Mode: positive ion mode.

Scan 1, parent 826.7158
826.7052; I=1.00 <C49H96NO8+ precursor> | 808.7043; I=0.70 <C49H94NO7+> | 646.6514; I=0.33 <C43H84NO2+> | 264.2693; I=0.16 <C18H34N+> | 628.6388; I=0.08 <C43H82NO+> | 553.5127; I=0.05 | 552.5090; I=0.04 | 664.6610; I=0.04 <C43H86NO3+> | 282.2762; I=0.02 | 551.5051; I=0.02 |
616.6458; I=0.02 | 767.5928; I=0.02 | 766.6288; I=0.01 | 809.4986; I=0.01 | 252.2670; I=0.01 | 630.6521; I=0.01 | 664.6860; I=0.01 | 646.7032; I=0.01 | 278.2810; I=0.01 | 382.4086; I=0.01
ID: Likely formula C49H95NO8 ([M+H]+, ion C49H96NO8+). Likely class: Sphingolipids. Retention time: 8.6 min.

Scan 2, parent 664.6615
646.6516; I=1.00 <C43H84NO2+> | 264.2686; I=0.37 <C18H34N+> | 664.6630; I=0.21 <C43H86NO3+ precursor> | 628.6447; I=0.10 <C43H82NO+> | 282.2787; I=0.06 <C18H36NO+> | 629.5356; I=0.05 | 252.2668; I=0.04 | 616.6385; I=0.03 | 608.3898; I=0.02 | 382.4045; I=0.02 |
440.2106; I=0.02 | 278.2831; I=0.02 | 647.5439; I=0.02 | 496.2683; I=0.02 | 495.2729; I=0.02 | 646.5870; I=0.01 | 552.3212; I=0.01
ID: [M+H]+ of Cer 18:1;O2/25:0, C43H85NO3 (rule-based lipid annotation). Retention time: 9.1 min.

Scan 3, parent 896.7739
896.7720; I=1.00 <C57H102NO6+ precursor> | 599.5048; I=0.31 <C39H67O4+> | 879.7518; I=0.10 <C57H99O6+> | 601.5206; I=0.03 <C39H69O4+> | 575.5089; I=0.02 | 597.4888; I=0.02 <C39H65O4+> | 617.1808; I=0.01 | 893.8833; I=0.01 | 623.5063; I=0.01 <C41H67O4+> | 711.6290; I=0.01 |
879.8054; I=0.01 | 861.7045; I=0.01 | 702.5679; I=0.01 | 861.7319; I=0.01 | 147.1193; I=0.01 | 578.5287; I=0.01 | 263.2453; I=0.01 | 577.5226; I=0.01
ID: Lipid: TG 54:6 (C57H98O6, [M+NH4]+). Only the total of carbons and double bonds is known. Retention time: 8.8 min.

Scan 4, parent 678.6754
660.6688; I=1.00 <C44H86NO2+> | 264.2677; I=0.37 <C18H34N+> | 678.6786; I=0.25 <C44H88NO3+ precursor> | 642.6594; I=0.12 <C44H84NO+> | 658.6177; I=0.07 | 630.6611; I=0.06 <C43H84NO+> | 282.2770; I=0.05 | 252.2711; I=0.04 | 658.5670; I=0.03 | 660.7408; I=0.02 |
580.5671; I=0.02 | 211.2050; I=0.02 | 580.5406; I=0.01 | 292.2920; I=0.01
ID: Cer 18:1;O2/26:0, C44H87NO3, [M+H]+; ceramide by its class-specific fragments. Retention time: 9.3 min.

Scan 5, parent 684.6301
428.3626; I=1.00 | 446.3813; I=0.66 | 445.3692; I=0.46 <C27H50NaO3+> | 427.3576; I=0.36 <C27H48NaO2+> | 203.1091; I=0.23 | 682.4577; I=0.21 | 165.0951; I=0.20 | 620.6500; I=0.17 | 231.1372; I=0.17 | 191.1016; I=0.15 |
204.1087; I=0.09 | 177.0977; I=0.08 | 205.1168; I=0.08 | 399.3225; I=0.07 <C25H44NaO2+> | 260.1755; I=0.06 | 459.3551; I=0.06 | 427.3736; I=0.05 | 666.3652; I=0.05
ID: [M+Na]+ of Cer 43:2;O2, C43H83NO3. This ion alone may not settle the call. Retention time: 8.7 min.

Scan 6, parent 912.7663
912.7546; I=1.00 | 895.7451; I=0.23 <C57H99O7+> | 877.7347; I=0.15 <C57H97O6+> | 613.4860; I=0.13 <C39H65O5+> | 575.5046; I=0.11 <C37H67O4+> | 615.5099; I=0.10 | 601.5208; I=0.08 <C39H69O4+> | 894.7294; I=0.05 | 621.4845; I=0.05 | 599.5076; I=0.04 <C39H67O4+> |
824.6494; I=0.04 | 277.2144; I=0.03 | 597.4935; I=0.02 <C39H65O4+> | 905.7700; I=0.02 | 591.4836; I=0.02 | 613.5241; I=0.01 <C40H69O4+> | 625.5303; I=0.01 | 578.5267; I=0.01 | 591.5028; I=0.01 | 742.5876; I=0.01 |
743.6147; I=0.01 <C47H83O6+> | 285.2245; I=0.01
ID: Composition C57H102NO7+; not identified further. Likely class: Glycerolipids. Retention time: 9.3 min.

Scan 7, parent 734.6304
734.6323; I=1.00 <C45H84NO6+ precursor> | 647.4613; I=0.50 | 437.3616; I=0.22 <C27H49O4+> | 435.3483; I=0.20 <C27H47O4+> | 601.5176; I=0.15 <C39H69O4+> | 489.3952; I=0.10 <C31H53O4+> | 591.3976; I=0.10 | 184.0710; I=0.09 | 441.2977; I=0.08 | 347.1803; I=0.07 |
407.3159; I=0.06 <C25H43O4+> | 717.6060; I=0.05 <C45H81O6+> | 616.1684; I=0.05 | 545.4504; I=0.05 | 439.3831; I=0.05 <C27H51O4+> | 291.1168; I=0.04 | 383.3679; I=0.04 <C28H47+> | 147.1151; I=0.03 | 547.4744; I=0.03 <C35H63O4+> | 461.3546; I=0.03 |
385.2240; I=0.02 | 189.1617; I=0.02
ID: triacylglycerol; TG 42:3; C45H80O6; [M+NH4]+. Sum composition; the individual chains are not resolved. Retention time: 9.0 min.

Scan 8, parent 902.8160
902.8149; I=1.00 <C57H108NO6+ precursor> | 603.5358; I=0.48 <C39H71O4+> | 605.5491; I=0.12 <C39H73O4+> | 601.5216; I=0.11 <C39H69O4+> | 602.5258; I=0.06 | 885.7890; I=0.04 <C57H105O6+> | 575.5032; I=0.04 <C37H67O4+> | 867.7062; I=0.03 | 601.6282; I=0.02 <C42H81O+> | 605.4732; I=0.02 |
604.5417; I=0.02 | 631.4965; I=0.02 | 899.9596; I=0.02 | 629.4724; I=0.02 | 603.4519; I=0.01 | 293.2127; I=0.01 | 597.5070; I=0.01 | 849.6968; I=0.01 | 265.2534; I=0.01 | 319.2595; I=0.01 |
867.7834; I=0.01 | 263.2431; I=0.01
ID: [M+NH4]+ of TG 54:3, C57H104O6 (rule-based lipid annotation). Retention time: 8.6 min.

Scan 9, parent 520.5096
520.5103; I=1.00 <C34H66NO2+ precursor> | 264.2686; I=0.83 <C18H34N+> | 282.2795; I=0.10 <C18H36NO+> | 252.2697; I=0.08 <C17H34N+> | 502.5015; I=0.08 <C34H64NO+> | 490.5009; I=0.03 | 256.2631; I=0.01 | 518.8778; I=0.01 | 518.8438; I=0.01
ID: Composition C34H66NO2+; not identified further. Likely class: Sphingolipids. Retention time: 9.5 min.

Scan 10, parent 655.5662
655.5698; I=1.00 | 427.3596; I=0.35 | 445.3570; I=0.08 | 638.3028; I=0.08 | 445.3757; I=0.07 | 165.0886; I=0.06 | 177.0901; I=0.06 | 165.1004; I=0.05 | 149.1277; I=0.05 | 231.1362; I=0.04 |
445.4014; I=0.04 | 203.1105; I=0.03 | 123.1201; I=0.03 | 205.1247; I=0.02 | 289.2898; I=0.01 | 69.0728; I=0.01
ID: Not annotated. Retention time: 9.6 min.

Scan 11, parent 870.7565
870.7506; I=1.00 <C55H100NO6+ precursor> | 573.4901; I=0.19 <C37H65O4+> | 599.5053; I=0.12 <C39H67O4+> | 853.7352; I=0.07 <C55H97O6+> | 575.5040; I=0.04 <C37H67O4+> | 614.4789; I=0.04 <C38H64NO5+> | 597.4901; I=0.04 <C39H65O4+> | 571.4673; I=0.01 | 576.5193; I=0.01 <C33H70NO6+> | 601.5128; I=0.01 |
549.4946; I=0.01 | 590.4946; I=0.01 | 712.5492; I=0.01 | 277.2155; I=0.01 | 578.5126; I=0.01 | 263.2343; I=0.01 | 852.7075; I=0.01 | 613.4908; I=0.01 | 184.0739; I=0.01 | 243.2148; I=0.01 |
589.5023; I=0.01 | 577.5349; I=0.01
ID: Composition C55H100NO6+; not identified further. Likely class: Glycerolipids. Retention time: 9.3 min.

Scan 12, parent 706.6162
369.3540; I=1.00 <C27H45+> | 706.6152; I=0.24 <C47H80NO3+ precursor> | 367.3372; I=0.22 <C27H43+> | 671.5757; I=0.18 <C47H75O2+> | 303.2330; I=0.05 <C20H31O2+> | 407.3144; I=0.04 | 147.1148; I=0.03 | 219.2101; I=0.03 | 647.5940; I=0.03 | 257.2363; I=0.02 |
161.1353; I=0.02 | 259.2439; I=0.02 | 203.1825; I=0.02 | 385.3455; I=0.02 | 119.0844; I=0.02 | 175.1458; I=0.02 | 135.1185; I=0.02 | 149.1310; I=0.01 | 233.2444; I=0.01 | 215.1843; I=0.01 |
184.0819; I=0.01
ID: [M+NH4]+ of CE 20:4;O, C47H76O3. Retention time: 9.2 min.

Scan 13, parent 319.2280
319.2282; I=1.00 <C20H31O3+ precursor> | 301.2144; I=0.38 <C20H29O2+> | 119.0851; I=0.32 <C9H11+> | 185.1319; I=0.31 <C14H17+> | 283.2034; I=0.24 | 191.1434; I=0.21 <C13H19O+> | 161.0935; I=0.19 | 203.1417; I=0.18 | 117.0702; I=0.15 <C9H9+> | 99.0834; I=0.15 |
129.0707; I=0.14 <C10H9+> | 71.0867; I=0.14 <C5H11+> | 141.0676; I=0.14 | 151.1105; I=0.13 | 205.1214; I=0.13 <C13H17O2+> | 187.1149; I=0.12 | 133.1002; I=0.09 <C10H13+> | 217.1572; I=0.09 | 235.1716; I=0.08 <C15H23O2+> | 163.1108; I=0.08 <C11H15O+> |
128.0643; I=0.08 | 147.0797; I=0.07 <C10H11O+>
ID: Composition C20H31O3+; not identified further. Retention time: 9.4 min.

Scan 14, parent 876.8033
876.8024; I=1.00 <C55H106NO6+ precursor> | 577.5193; I=0.48 <C37H69O4+> | 603.5354; I=0.36 <C39H71O4+> | 579.5294; I=0.08 | 575.5045; I=0.07 <C37H67O4+> | 576.5085; I=0.05 | 602.5247; I=0.04 | 578.5231; I=0.04 | 859.7704; I=0.03 <C55H103O6+> | 601.5203; I=0.01 |
605.5457; I=0.01 | 265.2546; I=0.01 | 858.7253; I=0.01
ID: triacylglycerol; TG 52:2; C55H102O6; [M+NH4]+. Only the total of carbons and double bonds is known. Retention time: 9.5 min.

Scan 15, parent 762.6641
762.6620; I=1.00 <C47H88NO6+ precursor> | 465.3951; I=0.15 <C29H53O4+> | 489.3911; I=0.14 <C31H53O4+> | 575.5043; I=0.14 <C37H67O4+> | 184.0728; I=0.11 | 467.4096; I=0.05 <C29H55O4+> | 463.3810; I=0.05 <C29H51O4+> | 745.6321; I=0.05 <C47H85O6+> | 744.6224; I=0.05 | 573.4910; I=0.05 <C37H65O4+> |
491.4111; I=0.04 <C31H55O4+> | 517.4254; I=0.03 <C33H57O4+> | 601.5230; I=0.03 <C39H69O4+> | 702.5829; I=0.02 | 521.4532; I=0.02 <C33H61O4+> | 547.4749; I=0.01 <C35H63O4+> | 383.3704; I=0.01 <C28H47+> | 431.2933; I=0.01 | 727.6245; I=0.01 <C47H83O5+> | 575.5375; I=0.01 <C38H71O3+> |
519.4442; I=0.01 <C33H59O4+> | 59.0634; I=0.01
ID: Level 3: TG 44:3 | C47H84O6 | [M+NH4]+. Retention time: 9.4 min.

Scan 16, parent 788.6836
788.6764; I=1.00 <C49H90NO6+ precursor> | 491.4099; I=0.37 <C31H55O4+> | 599.5074; I=0.18 <C39H67O4+> | 771.6519; I=0.13 <C49H87O6+> | 184.0728; I=0.07 | 603.5359; I=0.05 <C39H71O4+> | 753.6433; I=0.03 <C49H85O5+> | 489.3991; I=0.03 <C31H53O4+> | 573.4809; I=0.02 | 517.4275; I=0.02 <C33H57O4+> |
545.4577; I=0.02 <C35H61O4+> | 575.5010; I=0.01 | 229.1850; I=0.01 | 443.0363; I=0.01 | 601.5398; I=0.01 | 547.4742; I=0.01 | 100.1138; I=0.01 | 491.3765; I=0.01 | 263.2556; I=0.01 | 263.2364; I=0.01 |
601.5131; I=0.01 | 185.0762; I=0.01
ID: Likely formula C49H86O6 ([M+NH4]+, ion C49H90NO6+). Likely class: Glycerolipids. Retention time: 9.3 min.

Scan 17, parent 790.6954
790.6950; I=1.00 <C49H92NO6+ precursor> | 493.4269; I=0.33 <C31H57O4+> | 601.5198; I=0.28 <C39H69O4+> | 491.4108; I=0.23 <C31H55O4+> | 519.4423; I=0.15 <C33H59O4+> | 573.4897; I=0.13 <C37H65O4+> | 547.4731; I=0.05 <C35H63O4+> | 773.6647; I=0.05 <C49H89O6+> | 545.4548; I=0.03 <C35H61O4+> | 263.2358; I=0.01 <C18H31O+> |
575.5043; I=0.01 | 517.4302; I=0.01 | 788.1871; I=0.01 | 605.5491; I=0.01 | 755.6579; I=0.01 | 184.0725; I=0.01 | 245.2281; I=0.01 | 339.2863; I=0.01
ID: Lipid: TG 46:3 (C49H88O6, [M+NH4]+). Sum composition; the individual chains are not resolved. Retention time: 9.6 min.

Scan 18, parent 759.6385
759.6434; I=1.00 <C43H88N2O6P+ precursor> | 184.0729; I=0.71 <C5H15NO4P+> | 699.4895; I=0.18 | 185.0761; I=0.16 | 59.0653; I=0.12 | 421.3543; I=0.05 | 59.0799; I=0.03
ID: Level 3: SM 38:1;O2 | C43H87N2O6P | [M+H]+. Only the total of carbons and double bonds is known. Retention time: 9.5 min.

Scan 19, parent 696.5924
369.3533; I=1.00 <C27H45+> | 696.5953; I=0.85 <C45H78NO4+ precursor> | 581.5435; I=0.22 | 311.2225; I=0.13 <C18H31O4+> | 679.5724; I=0.08 <C45H75O4+> | 579.5400; I=0.04 | 293.2111; I=0.04 | 147.1174; I=0.04 | 661.6195; I=0.03 | 149.1348; I=0.03 |
259.2426; I=0.03 | 175.1473; I=0.02 | 313.2816; I=0.02 | 215.1750; I=0.02 | 135.1215; I=0.02 | 273.2566; I=0.02 | 327.2464; I=0.02 | 397.3716; I=0.02 | 275.1970; I=0.01 | 205.1945; I=0.01 |
233.2232; I=0.01 | 293.2306; I=0.01
ID: Composition C45H78NO4+; not identified further. Likely class: Steroids and steroid derivatives. Retention time: 9.3 min.

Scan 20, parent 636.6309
618.6180; I=1.00 <C41H80NO2+> | 264.2684; I=0.41 <C18H34N+> | 636.6296; I=0.19 <C41H82NO3+ precursor> | 600.6105; I=0.12 <C41H78NO+> | 282.2789; I=0.07 <C18H36NO+> | 250.2534; I=0.05 <C17H32N+> | 252.2655; I=0.04 | 601.5211; I=0.03 | 354.3748; I=0.03 | 621.5184; I=0.03 |
301.1826; I=0.02 | 302.1910; I=0.02 | 238.2658; I=0.01 | 588.6318; I=0.01
ID: [M+H]+ of Cer 18:1;O2/23:0, C41H81NO3 (rule-based lipid annotation). Retention time: 8.7 min.

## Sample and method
Source given for the study: Homo sapiens/Rattus norvegicus
Sample: method: QTOF positive mode
Data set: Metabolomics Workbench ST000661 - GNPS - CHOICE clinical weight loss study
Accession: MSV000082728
